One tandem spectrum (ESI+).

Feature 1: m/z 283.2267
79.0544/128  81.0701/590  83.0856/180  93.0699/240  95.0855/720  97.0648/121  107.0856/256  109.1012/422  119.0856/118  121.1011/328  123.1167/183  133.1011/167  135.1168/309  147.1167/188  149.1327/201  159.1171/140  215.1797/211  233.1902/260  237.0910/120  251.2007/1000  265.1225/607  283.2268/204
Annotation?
Composition C17H31O3+; not identified further. Estimated probability 0.91. Retention time: 596 s.
Annotated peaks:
  m/z 283.2268 precursor
  m/z 251.2007 C16H27O2+ (CH4O lost)
  m/z 233.1902 C16H25O+ (CH6O2 lost)
  m/z 215.1797 C16H23+ (CH8O3 lost)
  m/z 149.1327 C11H17+
  m/z 147.1167 C11H15+
  m/z 135.1168 C10H15+
  m/z 133.1011 C10H13+
  m/z 123.1167 C9H15+
  m/z 121.1011 C9H13+
  m/z 119.0856 C9H11+
  m/z 109.1012 C8H13+
  m/z 107.0856 C8H11+
  m/z 97.0648 C6H9O+
  m/z 95.0855 C7H11+
  m/z 93.0699 C7H9+
  m/z 83.0856 C6H11+
  m/z 81.0701 C6H9+
  m/z 79.0544 C6H7+

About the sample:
Source given for the study: environmental samples
Acquired on: Q Exactive
Extract: solid phase extraction (PPL), methanol
Material: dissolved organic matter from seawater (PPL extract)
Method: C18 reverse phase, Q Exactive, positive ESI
Dataset: Lab ETNP 2017 and 2018
